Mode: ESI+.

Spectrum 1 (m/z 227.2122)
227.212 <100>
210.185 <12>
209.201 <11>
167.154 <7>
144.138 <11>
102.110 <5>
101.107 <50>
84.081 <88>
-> The ion is C13H27N2O+. Elutes at 559 s.
Peaks:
84.081 = C5H10N+
101.107 = C5H13N2+
144.138 = C8H18NO+ loss of C5H9N
167.154 = C10H19N2+ loss of C3H8O
209.201 = C13H25N2+ loss of H2O
210.185 = C13H24NO+ loss of NH3
227.212 = C13H27N2O+ precursor

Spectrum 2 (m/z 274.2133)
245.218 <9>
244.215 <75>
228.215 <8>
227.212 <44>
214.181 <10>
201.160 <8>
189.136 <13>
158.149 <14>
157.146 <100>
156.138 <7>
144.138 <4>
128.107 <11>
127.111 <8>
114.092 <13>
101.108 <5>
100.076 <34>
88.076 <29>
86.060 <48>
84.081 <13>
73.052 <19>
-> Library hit: Fragin; C13H27N3O3; [M+H]+; CCCCCCCC(=O)NCC(C(C)C)[N+]([O-])=NO. Stereochemistry is not determined. Elutes at 559 s.
Peaks:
84.081 = C5H10N+
86.060 = C4H8NO+
88.076 = C4H10NO+
100.076 = C5H10NO+
101.108 = C5H13N2+
114.092 = C6H12NO+
127.111 = C8H15O+ (piece *C(=O)CCCCCCC)
128.107 = C7H14NO+
144.138 = C8H18NO+ (piece *NC(=O)CCCCCCC)
156.138 = C9H18NO+ (piece *CNC(=O)CCCCCCC)
201.160 = C10H21N2O2+ loss of C3H7NO

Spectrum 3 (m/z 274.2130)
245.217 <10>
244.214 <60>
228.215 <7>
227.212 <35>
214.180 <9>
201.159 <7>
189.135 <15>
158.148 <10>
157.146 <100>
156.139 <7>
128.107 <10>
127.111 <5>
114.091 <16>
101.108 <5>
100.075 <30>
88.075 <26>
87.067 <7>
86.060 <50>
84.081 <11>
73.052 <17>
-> Neutral formula C13H27N3O3 ([M+H]+); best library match Fragin, SMILES CCCCCCCC(=O)NCC(C(C)C)[N+]([O-])=NO. Elutes at 560 s.
Peaks:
84.081 = C5H10N+
86.060 = C4H8NO+
88.075 = C4H10NO+
100.075 = C5H10NO+
101.108 = C5H13N2+
114.091 = C6H12NO+
127.111 = C8H15O+ (piece *C(=O)CCCCCCC)
128.107 = C7H14NO+
156.139 = C9H18NO+ (piece *CNC(=O)CCCCCCC)
201.159 = C10H21N2O2+ loss of C3H7NO
214.180 = C12H24NO2+ loss of CH4N2O

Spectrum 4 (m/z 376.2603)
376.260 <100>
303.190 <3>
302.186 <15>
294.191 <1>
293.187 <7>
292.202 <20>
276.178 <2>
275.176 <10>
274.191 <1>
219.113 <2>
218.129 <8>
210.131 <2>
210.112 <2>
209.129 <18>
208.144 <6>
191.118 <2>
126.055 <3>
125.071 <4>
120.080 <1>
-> The ion is C21H34N3O3+. Elutes at 561 s.
Peaks:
120.080 = C8H10N+
125.071 = C6H9N2O+
126.055 = C6H8NO2+
191.118 = C11H15N2O+
208.144 = C11H18N3O+
209.129 = C11H17N2O2+
210.112 = C11H16NO3+
218.129 = C12H16N3O+
219.113 = C12H15N2O2+
274.191 = C16H24N3O+
275.176 = C16H23N2O2+
292.202 = C16H26N3O2+ loss of C5H8O
293.187 = C16H25N2O3+ loss of C5H9N
302.186 = C17H24N3O2+ loss of C4H10O
376.260 = C21H34N3O3+ precursor

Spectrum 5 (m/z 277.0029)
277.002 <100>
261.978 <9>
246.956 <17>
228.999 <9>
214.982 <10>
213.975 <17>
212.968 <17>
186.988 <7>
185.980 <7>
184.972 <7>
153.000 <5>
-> Ion C10H13O3S3+, likely [M+H]+ of C10H12O3S3; structure open. Elutes at 566 s.
Peaks:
153.000 = C7H5O2S+
184.972 = C7H5O2S2+ loss of C3H8OS
185.980 = C7H6O2S2+•
186.988 = C7H7O2S2+ loss of C3H6OS
212.968 = C8H5O3S2+ loss of C2H8S
213.975 = C8H6O3S2+•
228.999 = C9H9O3S2+ loss of CH4S
246.956 = C8H7O3S3+ loss of C2H6
261.978 = C9H10O3S3+•
277.002 = C10H13O3S3+ precursor

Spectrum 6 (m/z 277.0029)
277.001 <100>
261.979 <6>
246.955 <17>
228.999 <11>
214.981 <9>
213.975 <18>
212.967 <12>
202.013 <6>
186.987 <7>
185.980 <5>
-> Ion C10H13O3S3+, likely [M+H]+ of C10H12O3S3; structure open. Elutes at 567 s.
Peaks:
185.980 = C7H6O2S2+•
186.987 = C7H7O2S2+ loss of C3H6OS
212.967 = C8H5O3S2+ loss of C2H8S
213.975 = C8H6O3S2+•
228.999 = C9H9O3S2+ loss of CH4S
246.955 = C8H7O3S3+ loss of C2H6
261.979 = C9H10O3S3+•
277.001 = C10H13O3S3+ precursor

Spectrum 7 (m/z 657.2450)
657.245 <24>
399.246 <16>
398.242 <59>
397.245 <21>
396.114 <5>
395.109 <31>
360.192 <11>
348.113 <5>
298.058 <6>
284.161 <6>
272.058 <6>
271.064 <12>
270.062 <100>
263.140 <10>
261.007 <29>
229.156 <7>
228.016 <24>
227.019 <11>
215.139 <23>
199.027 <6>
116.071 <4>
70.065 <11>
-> Unknown. Elutes at 573 s.

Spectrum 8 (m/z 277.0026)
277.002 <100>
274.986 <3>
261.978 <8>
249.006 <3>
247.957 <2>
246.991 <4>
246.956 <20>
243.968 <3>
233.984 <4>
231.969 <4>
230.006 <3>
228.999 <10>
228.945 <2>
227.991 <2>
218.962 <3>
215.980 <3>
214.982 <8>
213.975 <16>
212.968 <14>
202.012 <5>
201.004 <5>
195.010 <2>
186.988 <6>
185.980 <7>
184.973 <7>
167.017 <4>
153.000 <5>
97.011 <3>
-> Ion C10H13O3S3+, likely [M+H]+ of C10H12O3S3; structure open. Elutes at 575 s.
Peaks:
97.011 = C5H5S+
153.000 = C7H5O2S+
167.017 = C8H7O2S+
184.973 = C7H5O2S2+ loss of C3H8OS
185.980 = C7H6O2S2+•
186.988 = C7H7O2S2+ loss of C3H6OS
195.010 = C9H7O3S+ loss of CH6S2
201.004 = C8H9O2S2+ loss of C2H4OS
202.012 = C8H10O2S2+•
213.975 = C8H6O3S2+•
214.982 = C8H7O3S2+ loss of C2H6S
227.991 = C9H8O3S2+•
228.945 = C8H5O2S3+ loss of C2H8O
228.999 = C9H9O3S2+ loss of CH4S
230.006 = C9H10O3S2+•
233.984 = C8H10O2S3+•
243.968 = C9H8O2S3+•
246.956 = C8H7O3S3+ loss of C2H6
246.991 = C9H11O2S3+ loss of CH2O
249.006 = C9H13O2S3+ loss of CO
261.978 = C9H10O3S3+•
277.002 = C10H13O3S3+ precursor

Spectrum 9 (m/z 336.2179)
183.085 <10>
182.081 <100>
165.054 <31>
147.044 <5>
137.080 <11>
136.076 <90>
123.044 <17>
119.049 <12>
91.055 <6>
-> [M+H]+, C19H29NO4, CCCCCCCCCC(=O)NC(Cc1ccc(O)cc1)C(=O)O, C10:0 N-Acyl Tyrosine [level 2] Stereochemistry is not determined. Elutes at 577 s.
Peaks:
91.055 = C7H7+ benzyl/tropylium
119.049 = C8H7O+
123.044 = C7H7O2+
136.076 = C8H10NO+ tyrosine immonium
147.044 = C9H7O2+
165.054 = C9H9O3+ (piece *C(Cc1ccc(O)cc1)C(=O)O)
182.081 = C9H12NO3+ (piece *NC(Cc1ccc(O)cc1)C(=O)O)

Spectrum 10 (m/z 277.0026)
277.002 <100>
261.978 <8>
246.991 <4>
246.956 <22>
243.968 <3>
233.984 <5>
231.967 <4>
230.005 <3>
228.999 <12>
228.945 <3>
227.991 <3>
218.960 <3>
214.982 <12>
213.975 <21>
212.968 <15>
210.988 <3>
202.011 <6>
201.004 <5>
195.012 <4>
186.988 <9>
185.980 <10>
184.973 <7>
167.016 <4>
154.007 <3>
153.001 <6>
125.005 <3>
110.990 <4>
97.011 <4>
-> Ion C10H13O3S3+, likely [M+H]+ of C10H12O3S3; structure open. Elutes at 578 s.
Peaks:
97.011 = C5H5S+
110.990 = C5H3OS+
125.005 = C6H5OS+
153.001 = C7H5O2S+
154.007 = C7H6O2S+•
167.016 = C8H7O2S+
184.973 = C7H5O2S2+ loss of C3H8OS
185.980 = C7H6O2S2+•
186.988 = C7H7O2S2+ loss of C3H6OS
195.012 = C9H7O3S+ loss of CH6S2
201.004 = C8H9O2S2+ loss of C2H4OS
202.011 = C8H10O2S2+•
210.988 = C9H7O2S2+ loss of CH6OS
212.968 = C8H5O3S2+ loss of C2H8S
213.975 = C8H6O3S2+•
214.982 = C8H7O3S2+ loss of C2H6S
218.960 = C7H7O2S3+ loss of C3H6O
227.991 = C9H8O3S2+•
228.945 = C8H5O2S3+ loss of C2H8O
228.999 = C9H9O3S2+ loss of CH4S
231.967 = C8H8O2S3+•
233.984 = C8H10O2S3+•
243.968 = C9H8O2S3+•
246.956 = C8H7O3S3+ loss of C2H6
246.991 = C9H11O2S3+ loss of CH2O
261.978 = C9H10O3S3+•
277.002 = C10H13O3S3+ precursor

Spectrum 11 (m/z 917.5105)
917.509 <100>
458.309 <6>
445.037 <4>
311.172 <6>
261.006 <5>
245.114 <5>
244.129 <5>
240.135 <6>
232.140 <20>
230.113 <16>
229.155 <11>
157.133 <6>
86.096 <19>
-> No annotation. Elutes at 583 s.

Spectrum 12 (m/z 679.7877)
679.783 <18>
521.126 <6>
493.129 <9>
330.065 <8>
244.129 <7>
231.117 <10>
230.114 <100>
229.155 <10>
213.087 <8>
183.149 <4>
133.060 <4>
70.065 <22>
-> Not annotated. Elutes at 585 s.

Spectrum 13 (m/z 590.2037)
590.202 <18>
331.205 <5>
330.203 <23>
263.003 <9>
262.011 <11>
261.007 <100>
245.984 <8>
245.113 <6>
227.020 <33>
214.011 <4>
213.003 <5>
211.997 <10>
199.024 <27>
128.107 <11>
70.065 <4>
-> No confident match or formula. Elutes at 585 s.

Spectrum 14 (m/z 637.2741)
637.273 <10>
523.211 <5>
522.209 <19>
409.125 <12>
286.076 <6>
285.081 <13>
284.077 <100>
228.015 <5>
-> Unknown. Elutes at 589 s.

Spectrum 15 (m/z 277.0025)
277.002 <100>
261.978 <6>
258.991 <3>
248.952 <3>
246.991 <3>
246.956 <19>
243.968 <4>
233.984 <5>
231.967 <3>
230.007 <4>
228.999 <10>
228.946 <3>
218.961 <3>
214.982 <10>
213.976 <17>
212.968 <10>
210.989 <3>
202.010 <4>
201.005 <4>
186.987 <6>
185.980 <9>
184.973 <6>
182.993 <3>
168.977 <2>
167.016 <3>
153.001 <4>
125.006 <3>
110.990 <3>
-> Ion C10H13O3S3+, likely [M+H]+ of C10H12O3S3; structure open. Elutes at 591 s.
Peaks:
110.990 = C5H3OS+
125.006 = C6H5OS+
153.001 = C7H5O2S+
167.016 = C8H7O2S+
168.977 = C7H5OS2+
182.993 = C8H7OS2+ loss of C2H6O2S
185.980 = C7H6O2S2+•
186.987 = C7H7O2S2+ loss of C3H6OS
202.010 = C8H10O2S2+•
213.976 = C8H6O3S2+•
214.982 = C8H7O3S2+ loss of C2H6S
228.999 = C9H9O3S2+ loss of CH4S
230.007 = C9H10O3S2+•
231.967 = C8H8O2S3+•
233.984 = C8H10O2S3+•
243.968 = C9H8O2S3+•
246.956 = C8H7O3S3+ loss of C2H6
246.991 = C9H11O2S3+ loss of CH2O
258.991 = C10H11O2S3+ loss of H2O
261.978 = C9H10O3S3+•
277.002 = C10H13O3S3+ precursor

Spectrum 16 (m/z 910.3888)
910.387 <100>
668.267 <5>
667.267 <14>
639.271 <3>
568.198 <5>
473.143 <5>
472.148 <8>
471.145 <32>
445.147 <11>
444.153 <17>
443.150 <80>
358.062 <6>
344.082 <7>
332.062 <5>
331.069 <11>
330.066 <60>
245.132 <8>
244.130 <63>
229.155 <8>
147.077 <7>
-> No annotation. Elutes at 591 s.

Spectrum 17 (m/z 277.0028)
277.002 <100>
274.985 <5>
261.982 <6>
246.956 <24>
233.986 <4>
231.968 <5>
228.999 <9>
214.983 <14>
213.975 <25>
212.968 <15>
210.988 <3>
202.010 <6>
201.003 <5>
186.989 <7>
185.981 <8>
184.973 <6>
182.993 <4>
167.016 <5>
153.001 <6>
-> Ion C10H13O3S3+, likely [M+H]+ of C10H12O3S3; structure open. Elutes at 593 s.
Peaks:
153.001 = C7H5O2S+
167.016 = C8H7O2S+
182.993 = C8H7OS2+ loss of C2H6O2S
184.973 = C7H5O2S2+ loss of C3H8OS
185.981 = C7H6O2S2+•
201.003 = C8H9O2S2+ loss of C2H4OS
210.988 = C9H7O2S2+ loss of CH6OS
212.968 = C8H5O3S2+ loss of C2H8S
213.975 = C8H6O3S2+•
214.983 = C8H7O3S2+ loss of C2H6S
228.999 = C9H9O3S2+ loss of CH4S
231.968 = C8H8O2S3+•
246.956 = C8H7O3S3+ loss of C2H6
277.002 = C10H13O3S3+ precursor

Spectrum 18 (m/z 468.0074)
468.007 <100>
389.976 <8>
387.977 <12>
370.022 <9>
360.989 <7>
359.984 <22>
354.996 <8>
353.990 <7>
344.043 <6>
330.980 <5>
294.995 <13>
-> No annotation. Elutes at 594 s.

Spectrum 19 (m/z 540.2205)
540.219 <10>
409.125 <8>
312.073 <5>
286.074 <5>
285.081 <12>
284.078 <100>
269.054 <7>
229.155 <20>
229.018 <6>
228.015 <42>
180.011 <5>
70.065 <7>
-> No confident match or formula. Elutes at 595 s.

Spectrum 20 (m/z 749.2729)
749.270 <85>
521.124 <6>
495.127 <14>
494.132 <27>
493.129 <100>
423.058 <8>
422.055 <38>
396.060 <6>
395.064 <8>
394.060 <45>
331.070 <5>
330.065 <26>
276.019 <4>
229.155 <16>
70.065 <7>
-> No annotation. Elutes at 599 s.

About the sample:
Sample origin: Burkholderia
Instrument: impact
Medium: LB
Genotype: hmgA variant
Strain: Burkholderia cenocepacia K56-2
Extract: solid-phase extraction
Project: Burkholderia trimethoprim LB
MassIVE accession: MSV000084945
